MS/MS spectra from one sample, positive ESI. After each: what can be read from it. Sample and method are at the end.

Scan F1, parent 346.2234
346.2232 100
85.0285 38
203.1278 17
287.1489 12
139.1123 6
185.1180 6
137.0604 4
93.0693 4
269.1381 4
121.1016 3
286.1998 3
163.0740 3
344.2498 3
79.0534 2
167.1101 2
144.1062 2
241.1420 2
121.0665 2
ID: Composition C17H32NO6+; not identified further. (p = 0.99). tR 2.9 min.
Annotated peaks: m/z 346.2232 precursor | m/z 287.1489 C14H23O6+ | m/z 269.1381 C14H21O5+ | m/z 203.1278 C10H19O4+ | m/z 185.1180 C10H17O3+ | m/z 139.1123 C9H15O+ | m/z 137.0604 C8H9O2+ | m/z 121.1016 C9H13+ | m/z 93.0693 C7H9+ | m/z 85.0285 C4H5O2+ | m/z 79.0534 C6H7+

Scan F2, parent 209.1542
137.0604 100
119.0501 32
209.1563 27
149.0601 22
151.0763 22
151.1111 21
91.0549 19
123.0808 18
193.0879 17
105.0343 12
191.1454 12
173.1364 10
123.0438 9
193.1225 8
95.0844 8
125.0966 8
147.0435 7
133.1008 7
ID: Composition C13H21O2+; not identified further. (p = 0.99). tR 3.0 min.
Annotated peaks: m/z 209.1563 precursor | m/z 193.1225 C12H17O2+ | m/z 151.1111 C10H15O+ | m/z 151.0763 C9H11O2+ | m/z 137.0604 C8H9O2+ | m/z 133.1008 C10H13+ | m/z 125.0966 C8H13O+ | m/z 123.0808 C8H11O+ | m/z 123.0438 C7H7O2+ | m/z 105.0343 C7H5O+ | m/z 91.0549 C7H7+
Structure candidates for C13H20O2 [M+H]+, most likely first: CC(=O)C=CC12OC1(C)CCCC2(C)C (10%) | 4-hexyl-2-methoxyphenol, CCCCCCc1ccc(O)c(OC)c1 (9%) | other (81%)

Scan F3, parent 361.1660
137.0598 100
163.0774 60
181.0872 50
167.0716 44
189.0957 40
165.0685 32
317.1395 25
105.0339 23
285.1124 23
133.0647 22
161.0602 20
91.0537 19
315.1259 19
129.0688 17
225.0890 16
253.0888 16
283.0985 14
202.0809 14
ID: Composition C20H25O6+; not identified further. (p = 1.00). tR 2.9 min.
Annotated peaks: m/z 317.1395 C18H21O5+ | m/z 285.1124 C17H17O4+ | m/z 283.0985 C17H15O4+ | m/z 181.0872 C10H13O3+ | m/z 167.0716 C9H11O3+ | m/z 161.0602 C10H9O2+ | m/z 137.0598 C8H9O2+ | m/z 133.0647 C9H9O+ | m/z 105.0339 C7H5O+ | m/z 91.0537 C7H7+

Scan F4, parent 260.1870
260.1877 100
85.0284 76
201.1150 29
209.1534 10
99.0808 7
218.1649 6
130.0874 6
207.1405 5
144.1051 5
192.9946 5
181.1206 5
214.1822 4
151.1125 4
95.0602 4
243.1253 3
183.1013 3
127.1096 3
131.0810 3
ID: Composition C13H26NO4+; not identified further. (p = 1.00). tR 2.9 min.
Annotated peaks: m/z 260.1877 precursor | m/z 183.1013 C10H15O3+ | m/z 151.1125 C10H15O+ | m/z 130.0874 C6H12NO2+ | m/z 99.0808 C6H11O+ | m/z 85.0284 C4H5O2+

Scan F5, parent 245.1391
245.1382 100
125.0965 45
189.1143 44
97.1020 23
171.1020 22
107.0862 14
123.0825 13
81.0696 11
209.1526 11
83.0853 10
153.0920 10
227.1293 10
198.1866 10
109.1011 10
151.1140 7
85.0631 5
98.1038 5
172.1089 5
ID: Composition C12H21O5+; not identified further. (p = 0.96). tR 2.9 min.
Annotated peaks: m/z 245.1382 precursor | m/z 227.1293 C12H19O4+ | m/z 171.1020 C9H15O3+ | m/z 153.0920 C9H13O2+ | m/z 125.0965 C8H13O+ | m/z 109.1011 C8H13+ | m/z 107.0862 C8H11+ | m/z 97.1020 C7H13+ | m/z 83.0853 C6H11+ | m/z 81.0696 C6H9+

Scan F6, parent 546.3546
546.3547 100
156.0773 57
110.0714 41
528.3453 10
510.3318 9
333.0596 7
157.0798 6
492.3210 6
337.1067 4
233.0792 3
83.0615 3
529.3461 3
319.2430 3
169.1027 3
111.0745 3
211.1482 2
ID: C30H48N3O6+; most likely C30H47N3O6 as [M+H]+. No structure assigned. Class: Steroids and steroid derivatives. (p = 0.95). tR 3.2 min.
Annotated peaks: m/z 546.3547 precursor | m/z 528.3453 C30H46N3O5+ | m/z 510.3318 C30H44N3O4+ | m/z 319.2430 C24H31+ | m/z 211.1482 C16H19+ | m/z 156.0773 C6H10N3O2+ | m/z 110.0714 C5H8N3+ | m/z 83.0615 C4H7N2+
Structure candidates for C30H47N3O6 [M+H]+, most likely first: His-CA, CC(CCC(=O)NC(Cc1cnc[nH]1)C(=O)O)C1CCC2C3C(O)CC4CC(O)CCC4(C)C3CC(O)C12C (14%) | His-bMCA, CC(CCC(=O)NC(Cc1cnc[nH]1)C(=O)O)C1CCC2C3C(O)C(O)C4CC(O)CCC4(C)C3CCC12C (in silico) (8%) | other (78%)

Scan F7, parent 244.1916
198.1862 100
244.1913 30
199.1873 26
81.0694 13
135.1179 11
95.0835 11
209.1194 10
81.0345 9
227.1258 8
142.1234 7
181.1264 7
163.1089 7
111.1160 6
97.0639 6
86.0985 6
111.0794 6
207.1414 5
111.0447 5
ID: Composition C13H26NO3+; not identified further. Class: Carboxylic acids and derivatives. (p = 0.98). tR 3.0 min.
Annotated peaks: m/z 244.1913 precursor | m/z 198.1862 C12H24NO+ | m/z 142.1234 C8H16NO+ | m/z 135.1179 C10H15+ | m/z 111.0447 C6H7O2+ | m/z 81.0694 C6H9+ | m/z 81.0345 C5H5O+

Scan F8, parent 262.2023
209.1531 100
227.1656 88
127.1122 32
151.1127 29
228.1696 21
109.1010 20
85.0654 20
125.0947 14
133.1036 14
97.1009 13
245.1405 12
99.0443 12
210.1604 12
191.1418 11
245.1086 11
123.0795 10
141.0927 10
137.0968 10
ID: C13H28NO4+; most likely C13H24O4 as [M+NH4]+. No structure assigned. (p = 0.92). tR 3.0 min.
Annotated peaks: m/z 227.1656 C13H23O3+ | m/z 209.1531 C13H21O2+ | m/z 151.1127 C10H15O+ | m/z 137.0968 C9H13O+ | m/z 127.1122 C8H15O+ | m/z 109.1010 C8H13+ | m/z 99.0443 C5H7O2+ | m/z 97.1009 C7H13+ | m/z 85.0654 C5H9O+

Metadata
Organism or sample type: Homo sapiens
MS platform: maXis
Study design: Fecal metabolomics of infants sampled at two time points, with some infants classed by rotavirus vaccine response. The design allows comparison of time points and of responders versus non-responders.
Sample metadata: extract: ethanol extraction; material: stool; recent antibiotic use: <6 months; clinical group: rotavirus vaccine non-responder
Study: CMI - UVA Fecal Metabolomics 10.11.2018
Tags: CMI, GNPS, Fecal, Metabolomics
